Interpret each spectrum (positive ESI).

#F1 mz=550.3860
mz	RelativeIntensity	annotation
73.0281	85	C3H5O2+
85.1011	42	C6H13+
86.0961	221	C5H12N+
89.0594	365
90.0627	49
98.0577	35
104.1067	585	C5H14NO+
108.1385	31
124.9994	62	C2H6O4P+
133.0856	215
147.1090	38
154.9638	30
177.1117	99
182.0056	29
184.0730	1000	C5H15NO4P+
261.8094	32
272.8271	34
395.8416	33
399.9361	34
504.2938	47
532.3780	158
532.4914	98
550.3869	920	precursor
Identity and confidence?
[M+H]+ of LPC 20:1, C28H56NO7P. Estimated probability 0.92. RT 173 s. Collision energy 35.

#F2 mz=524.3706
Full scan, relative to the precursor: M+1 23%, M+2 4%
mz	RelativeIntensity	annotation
86.0961	148	C5H12N+
89.0595	86
91.9162	42
104.1067	561	C5H14NO+
105.1098	106
117.0258	44
124.9995	74	C2H6O4P+
133.0858	74
161.8796	48
170.8107	39
184.0729	1000	C5H15NO4P+
185.0764	231
216.8401	46
254.7498	41
264.7377	48
405.4226	48
448.1945	39
507.3622	168
What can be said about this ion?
lysophosphatidylcholine; LPC 18:0; C26H54NO7P; [M+H]+. RT 176 s. Collision energy 35.

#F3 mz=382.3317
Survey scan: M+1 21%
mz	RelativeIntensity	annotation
95.0854	21
100.0754	1000	C5H10NO+
101.0594	43	C5H9O2+
105.0696	26
115.0753	31
118.0860	94	C5H12NO2+
219.7830	25
296.7180	22
382.3309	41	precursor
Annotation?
[M+H]+ of FA 18:1 amide of valine, C23H43NO3. Estimated probability 0.90. RT 177 s. Collision energy 35.

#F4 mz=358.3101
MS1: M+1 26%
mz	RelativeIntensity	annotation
69.0696	55	C5H9+
83.0852	65	C6H11+
97.1009	73	C7H13+
97.9163	45
105.0695	1000	C8H9+
122.0960	413	C8H12N+
148.0752	55	C9H10NO+
161.9811	46
274.2678	45
333.6894	50
358.3101	736	precursor
What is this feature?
C24H40NO+; most likely C24H39NO as [M+H]+. No structure assigned. Estimated probability 0.95. RT 185 s. Collision energy 35.

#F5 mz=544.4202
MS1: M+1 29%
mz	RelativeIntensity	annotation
79.0539	43	C6H7+
81.0696	74	C6H9+
83.0853	124	C6H11+
93.0694	34
95.0852	53	C7H11+
97.1008	240	C7H13+
105.0696	21
107.0851	78	C8H11+
109.1008	75	C8H13+
121.1008	63	C9H13+
125.0957	292	C8H13O+
135.1163	29
149.1326	23
171.1011	83	C9H15O3+
189.1116	311	C9H17O4+
227.1272	1000	C12H19O4+
245.1377	880	C12H21O5+
265.2518	46	C18H33O+
339.2889	868	C21H39O3+
509.3825	797	C30H53O6+ (H2O + NH3 lost)
526.4258	24
What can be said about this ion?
The ion is C30H58NO7+. Estimated probability 1.00. RT 189 s. Collision energy 35.

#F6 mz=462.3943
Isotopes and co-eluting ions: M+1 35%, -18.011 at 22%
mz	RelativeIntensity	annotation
69.0696	100	C5H9+
71.0854	115	C5H11+
81.0696	92	C6H9+
83.0852	113	C6H11+
96.8544	69
97.1009	137	C7H13+
102.1222	75
113.9305	69
129.0889	77
133.9019	73
151.0749	526	C9H11O2+
165.0906	420	C10H13O2+
166.0857	374	C9H12NO2+
175.0752	155	C11H11O2+
177.0902	210	C11H13O2+
178.0859	100	C10H12NO2+
189.0900	81	C12H13O2+
202.0984	73
203.1061	379	C13H15O2+
231.1373	78	C15H19O2+
267.2043	80
350.2280	73
373.0294	90
427.3571	268	C29H47O2+ (H2O + NH3 lost)
439.5397	71
444.3833	1000	C29H50NO2+ (H2O lost)
458.3943	80
462.3934	151	precursor
Annotation?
Ion formula probably C29H52NO3+. Estimated probability 0.66. RT 189 s. Collision energy 35.

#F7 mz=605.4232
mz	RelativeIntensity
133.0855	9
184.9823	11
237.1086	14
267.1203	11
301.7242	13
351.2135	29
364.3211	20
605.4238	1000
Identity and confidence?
No confident match or formula. RT 190 s. Collision energy 35.

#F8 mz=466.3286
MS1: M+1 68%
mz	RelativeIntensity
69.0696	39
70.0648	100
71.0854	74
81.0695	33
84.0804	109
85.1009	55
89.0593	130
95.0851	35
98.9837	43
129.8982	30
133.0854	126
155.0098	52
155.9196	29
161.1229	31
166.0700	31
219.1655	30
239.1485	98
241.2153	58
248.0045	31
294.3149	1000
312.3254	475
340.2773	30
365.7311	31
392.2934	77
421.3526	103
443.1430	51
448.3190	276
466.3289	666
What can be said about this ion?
No annotation. RT 191 s. Collision energy 35.

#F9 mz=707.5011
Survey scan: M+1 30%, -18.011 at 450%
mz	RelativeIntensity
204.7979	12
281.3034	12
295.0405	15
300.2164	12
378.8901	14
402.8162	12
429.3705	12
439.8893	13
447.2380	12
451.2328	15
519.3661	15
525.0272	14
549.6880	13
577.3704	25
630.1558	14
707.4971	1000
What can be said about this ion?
No confident match or formula. RT 192 s. Collision energy 35.

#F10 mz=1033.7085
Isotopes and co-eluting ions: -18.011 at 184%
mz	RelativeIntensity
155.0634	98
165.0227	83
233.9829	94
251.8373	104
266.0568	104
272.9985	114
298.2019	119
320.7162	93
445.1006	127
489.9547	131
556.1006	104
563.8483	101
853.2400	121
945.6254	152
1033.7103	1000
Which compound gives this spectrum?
Unassigned. RT 192 s. Collision energy 35.

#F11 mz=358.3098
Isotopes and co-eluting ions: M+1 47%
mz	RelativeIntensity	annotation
97.1009	53	C7H13+
105.0695	828	C8H9+
113.1460	48
116.8478	48
122.0960	451	C8H12N+
238.1427	57
271.9857	53
299.2576	63
358.3093	1000	precursor
What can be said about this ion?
C24H40NO+; most likely C24H39NO as [M+H]+. No structure assigned. Estimated probability 0.94. RT 192 s. Collision energy 35.

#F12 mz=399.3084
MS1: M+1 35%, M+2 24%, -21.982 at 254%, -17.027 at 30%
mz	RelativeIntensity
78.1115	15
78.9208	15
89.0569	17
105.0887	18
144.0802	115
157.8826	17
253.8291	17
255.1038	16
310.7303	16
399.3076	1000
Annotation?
Not annotated. RT 193 s. Collision energy 35.

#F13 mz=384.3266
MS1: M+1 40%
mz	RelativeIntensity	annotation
67.0540	50	C5H7+
69.0697	43	C5H9+
79.0540	26
81.0696	63	C6H9+
83.0855	27
95.0851	57	C7H11+
97.1009	35
105.0695	1000	C8H9+
109.1008	26
117.0908	35
120.0805	25
122.0960	490	C8H12N+
148.0755	43	C9H10NO+
175.1329	25
190.1224	23
204.1380	35
232.1689	23
384.3263	371	precursor
Identity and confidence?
C26H42NO+; most likely C26H41NO as [M+H]+. No structure assigned. Likely class: Fatty Acyls. Estimated probability 0.74. RT 193 s. Collision energy 35.

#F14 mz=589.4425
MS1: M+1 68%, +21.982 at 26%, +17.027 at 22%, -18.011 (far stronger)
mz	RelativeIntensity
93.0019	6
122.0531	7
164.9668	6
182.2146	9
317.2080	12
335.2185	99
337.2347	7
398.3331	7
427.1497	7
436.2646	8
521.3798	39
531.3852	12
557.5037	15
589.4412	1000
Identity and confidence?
Not annotated. RT 194 s. Collision energy 35.

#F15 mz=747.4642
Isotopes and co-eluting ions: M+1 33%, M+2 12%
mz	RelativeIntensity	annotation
83.0500	11
83.0532	17
87.0436	9
89.0591	46
117.0906	8
133.0852	46
177.1112	24
184.0725	7
199.1256	6
221.1384	6
225.9888	6
237.1090	8	C11H18NaO4+
241.9581	6
309.1896	7
338.7519	6
341.3405	7
501.3163	30	C28H46NaO6+
527.3353	5
653.4355	18	C38H62NaO7+ (C2H6O4 lost)
671.4437	10
685.4620	30	C39H66NaO8+ (CH2O3 lost)
697.4260	20
703.4086	7
703.4722	130	C39H68NaO9+ (CO2 lost)
715.4421	9
729.4517	100	C40H66NaO10+ (H2O lost)
730.5355	7
747.4623	1000	precursor
Identity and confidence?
Tentative: Nigericin (C40H68O11, [M+Na]+), C(O)C1(O)OC(C2CC(C)C(C3(C)CCC(C4(C)CC(C)C5(OC(CC6CCC(C)C(C(C)C(=O)O)O6)CC(OC)C5C)O4)O3)O2)C(C)CC1C, or a close isomer. RT 195 s. Collision energy 35.

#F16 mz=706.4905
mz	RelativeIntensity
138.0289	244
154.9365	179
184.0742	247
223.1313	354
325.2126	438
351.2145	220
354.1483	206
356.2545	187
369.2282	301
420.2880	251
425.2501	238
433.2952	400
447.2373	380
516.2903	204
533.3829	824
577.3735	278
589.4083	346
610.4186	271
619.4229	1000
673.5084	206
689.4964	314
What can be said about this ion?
Not annotated. RT 195 s. Collision energy 35.

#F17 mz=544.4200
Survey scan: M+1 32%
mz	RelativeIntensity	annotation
79.0540	22
81.0696	54	C6H9+
83.0852	63	C6H11+
93.0695	27
95.0852	49	C7H11+
97.1009	192	C7H13+
105.0697	28
107.0852	66	C8H11+
109.1008	35
121.1009	24
125.0957	244	C8H13O+
135.0799	21
135.1164	24
171.1011	111	C9H15O3+
189.1116	179	C9H17O4+
227.1273	783	C12H19O4+
245.1378	352	C12H21O5+
265.2523	38
339.2891	340	C21H39O3+
509.3830	1000	C30H53O6+ (H2O + NH3 lost)
Best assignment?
The ion is C30H58NO7+. Likely class: Glycerolipids. Estimated probability 1.00. RT 196 s. Collision energy 35.

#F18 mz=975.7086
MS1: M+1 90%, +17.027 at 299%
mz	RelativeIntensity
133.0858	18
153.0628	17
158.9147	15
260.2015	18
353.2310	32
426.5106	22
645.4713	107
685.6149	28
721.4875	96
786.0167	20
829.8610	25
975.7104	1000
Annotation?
No annotation. RT 196 s. Collision energy 35.

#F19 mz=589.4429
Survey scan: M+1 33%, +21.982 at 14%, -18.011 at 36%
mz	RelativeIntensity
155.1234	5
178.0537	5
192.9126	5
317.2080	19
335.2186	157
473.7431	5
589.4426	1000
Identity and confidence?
Unknown. RT 201 s. Collision energy 35.

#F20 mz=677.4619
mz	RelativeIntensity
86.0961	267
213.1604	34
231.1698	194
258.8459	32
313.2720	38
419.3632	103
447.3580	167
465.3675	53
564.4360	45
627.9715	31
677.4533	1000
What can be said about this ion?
Not annotated. RT 202 s. Collision energy 35.

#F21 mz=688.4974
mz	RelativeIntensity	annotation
83.0852	130	C6H11+
87.0437	56	C4H7O2+
89.0594	350
95.0852	62	C7H11+
97.1008	293	C7H13+
107.0852	45	C8H11+
109.1008	46	C8H13+
125.0956	240	C8H13O+
125.8939	46
133.0856	228
171.1011	155	C9H15O3+
177.1115	112
189.1116	265	C9H17O4+
214.7530	45
227.1272	1000	C12H19O4+
245.1376	89	C12H21O5+
247.2318	49
277.2148	55	C18H29O2+
313.2738	79	C19H37O3+
341.2975	51
397.2215	645
415.2323	454	C21H35O8+
467.3717	104	C28H51O5+
483.3675	562	C28H51O6+
503.3055	236	C25H45NO9+•
507.4044	78	C31H55O5+ (C6H15NO5 lost)
653.4622	522	C37H65O9+ (H2O + NH3 lost)
671.4915	89
Which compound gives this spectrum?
The ion is C37H70NO10+. Estimated probability 0.99. RT 203 s. Collision energy 35.

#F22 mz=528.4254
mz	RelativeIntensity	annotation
71.0853	40
73.0282	40
79.0540	44	C6H7+
81.0697	89	C6H9+
83.0854	64	C6H11+
85.1011	33
87.0437	70	C4H7O2+
89.0594	367
93.0694	36
94.1129	32
95.0852	105	C7H11+
97.1008	83	C7H13+
109.1008	405	C8H13+
121.1012	35
123.1163	44	C9H15+
133.0344	31
133.0856	266
134.0889	51
135.1168	71	C10H15+
155.1065	77	C9H15O2+
173.1168	139	C9H17O3+
174.9954	30
177.1116	121
229.1429	843	C12H21O4+
265.2520	57	C18H33O+
339.2893	939	C21H39O3+ (C9H19NO3 lost)
391.3997	33
493.3887	1000	C30H53O5+ (H2O + NH3 lost)
Annotation?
C30H58NO6+; most likely C30H54O6 as [M+NH4]+. No structure assigned. Likely class: Glycerolipids. Estimated probability 0.97. RT 206 s. Collision energy 35.

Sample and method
MS platform: Obitrap ID-X Tribrid
Method: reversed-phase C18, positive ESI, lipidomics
Run type: pooled QC
Run details: material: Bone
Title: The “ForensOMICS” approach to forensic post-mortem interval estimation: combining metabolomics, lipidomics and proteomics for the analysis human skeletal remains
